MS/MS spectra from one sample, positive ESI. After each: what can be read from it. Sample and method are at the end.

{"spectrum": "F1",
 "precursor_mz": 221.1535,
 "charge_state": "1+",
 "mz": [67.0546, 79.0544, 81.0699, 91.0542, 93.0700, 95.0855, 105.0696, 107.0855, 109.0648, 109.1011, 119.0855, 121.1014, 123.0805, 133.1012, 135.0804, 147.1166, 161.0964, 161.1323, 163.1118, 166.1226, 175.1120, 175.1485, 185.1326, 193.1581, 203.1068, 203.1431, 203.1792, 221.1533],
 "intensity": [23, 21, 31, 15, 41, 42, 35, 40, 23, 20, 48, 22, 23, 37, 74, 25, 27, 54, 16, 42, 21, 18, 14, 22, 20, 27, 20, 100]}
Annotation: Fragments: 161.1323 C12H17+, 135.0804 C9H11O+, 119.0855 C9H11+, 95.0855 C7H11+. The ion is C14H21O2+. Eluted at 321 s.

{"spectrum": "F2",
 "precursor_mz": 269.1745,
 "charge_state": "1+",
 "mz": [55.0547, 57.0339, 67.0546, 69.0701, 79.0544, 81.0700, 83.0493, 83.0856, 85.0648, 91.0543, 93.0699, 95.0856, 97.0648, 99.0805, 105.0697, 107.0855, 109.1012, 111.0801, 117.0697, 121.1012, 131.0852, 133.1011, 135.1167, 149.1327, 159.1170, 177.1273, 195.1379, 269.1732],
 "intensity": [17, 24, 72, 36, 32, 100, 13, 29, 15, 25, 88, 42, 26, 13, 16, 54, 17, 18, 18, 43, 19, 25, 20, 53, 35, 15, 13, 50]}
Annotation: The ion is C15H25O4+. Eluted at 320 s.

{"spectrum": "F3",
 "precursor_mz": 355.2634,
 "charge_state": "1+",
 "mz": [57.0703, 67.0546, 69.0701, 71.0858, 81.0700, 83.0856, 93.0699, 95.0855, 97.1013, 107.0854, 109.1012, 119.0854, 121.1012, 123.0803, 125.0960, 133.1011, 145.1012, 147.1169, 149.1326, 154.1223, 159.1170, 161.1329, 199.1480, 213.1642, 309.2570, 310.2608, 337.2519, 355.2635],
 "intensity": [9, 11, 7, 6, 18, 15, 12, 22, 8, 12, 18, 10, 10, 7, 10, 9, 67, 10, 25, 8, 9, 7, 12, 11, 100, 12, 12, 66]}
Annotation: Fragment formulas: 309.2570 C23H33+, 149.1326 C11H17+, 145.1012 C11H13+, 95.0855 C7H11+. The ion is C24H35O2+. Likely class: Steroids and steroid derivatives. Eluted at 327 s.

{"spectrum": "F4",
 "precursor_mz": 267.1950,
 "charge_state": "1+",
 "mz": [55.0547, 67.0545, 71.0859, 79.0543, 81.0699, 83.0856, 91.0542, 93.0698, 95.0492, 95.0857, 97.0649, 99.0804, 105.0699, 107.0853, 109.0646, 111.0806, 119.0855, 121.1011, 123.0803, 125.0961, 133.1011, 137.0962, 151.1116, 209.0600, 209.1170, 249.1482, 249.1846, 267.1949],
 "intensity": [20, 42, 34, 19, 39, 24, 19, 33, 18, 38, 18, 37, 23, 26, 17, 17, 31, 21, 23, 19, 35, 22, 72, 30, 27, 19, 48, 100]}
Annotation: Fragments: 249.1846 C16H25O2+, 151.1116 C10H15O+, 81.0699 C6H9+, 67.0545 C5H7+. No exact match. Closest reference: FA 18:3;O2 ([M+H-H2O]+ 293.2111), shifted by -26.0157 (-C2H2). That gives C16H27O3+. Treat the relationship as a lead only. Eluted at 321 s.

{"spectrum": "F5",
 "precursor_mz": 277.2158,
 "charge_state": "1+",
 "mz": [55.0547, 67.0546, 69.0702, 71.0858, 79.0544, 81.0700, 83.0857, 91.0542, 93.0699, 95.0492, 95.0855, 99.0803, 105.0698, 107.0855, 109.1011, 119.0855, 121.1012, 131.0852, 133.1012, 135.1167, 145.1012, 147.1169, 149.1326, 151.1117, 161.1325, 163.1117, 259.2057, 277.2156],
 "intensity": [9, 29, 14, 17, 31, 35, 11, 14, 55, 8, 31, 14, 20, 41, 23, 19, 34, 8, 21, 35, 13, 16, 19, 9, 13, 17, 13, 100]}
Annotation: Peaks explained: 107.0855 C8H11+, 93.0699 C7H9+. The ion is C18H29O2+. Eluted at 319 s.

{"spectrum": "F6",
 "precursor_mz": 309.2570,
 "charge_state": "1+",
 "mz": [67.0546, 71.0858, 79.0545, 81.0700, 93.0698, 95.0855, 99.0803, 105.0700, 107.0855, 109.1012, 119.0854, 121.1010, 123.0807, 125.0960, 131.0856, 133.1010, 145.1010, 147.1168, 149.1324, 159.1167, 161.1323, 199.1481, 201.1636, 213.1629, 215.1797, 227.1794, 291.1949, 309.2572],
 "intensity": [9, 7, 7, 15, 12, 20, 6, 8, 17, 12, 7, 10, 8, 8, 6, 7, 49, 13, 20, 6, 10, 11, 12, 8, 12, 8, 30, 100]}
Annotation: The ion is C23H33+. May be an in-source fragment. Eluted at 325 s.

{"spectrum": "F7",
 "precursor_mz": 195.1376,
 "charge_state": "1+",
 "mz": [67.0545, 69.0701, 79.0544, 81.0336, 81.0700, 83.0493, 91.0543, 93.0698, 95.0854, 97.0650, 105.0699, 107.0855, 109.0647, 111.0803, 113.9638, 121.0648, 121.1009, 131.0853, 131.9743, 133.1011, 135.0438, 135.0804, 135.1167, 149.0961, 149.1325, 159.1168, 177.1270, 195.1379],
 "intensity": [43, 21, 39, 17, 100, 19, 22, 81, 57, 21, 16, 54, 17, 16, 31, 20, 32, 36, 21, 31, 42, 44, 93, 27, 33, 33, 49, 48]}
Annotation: The ion is C12H19O2+. Eluted at 326 s.

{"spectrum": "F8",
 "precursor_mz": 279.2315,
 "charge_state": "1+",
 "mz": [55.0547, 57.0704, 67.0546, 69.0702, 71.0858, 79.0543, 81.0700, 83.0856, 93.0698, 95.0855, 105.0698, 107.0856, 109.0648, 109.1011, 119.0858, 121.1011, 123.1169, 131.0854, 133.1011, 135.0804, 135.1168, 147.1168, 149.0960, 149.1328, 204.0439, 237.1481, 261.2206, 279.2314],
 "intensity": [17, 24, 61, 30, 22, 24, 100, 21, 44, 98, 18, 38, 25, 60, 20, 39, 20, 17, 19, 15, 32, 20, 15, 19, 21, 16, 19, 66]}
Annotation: Fragments: 109.1011 C8H13+, 95.0855 C7H11+, 81.0700 C6H9+, 67.0546 C5H7+. The ion is C18H31O2+. Likely class: Fatty Acyls. Eluted at 318 s.

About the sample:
Source: Homo sapiens
Acquired on: Q Exactive
Extract: ethanol-water (9:1)
Material: stool
Method: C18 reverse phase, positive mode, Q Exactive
Treatment: baseline (normal sleep)
Time: visit 2
Study: ONR Primary - Stool
MassIVE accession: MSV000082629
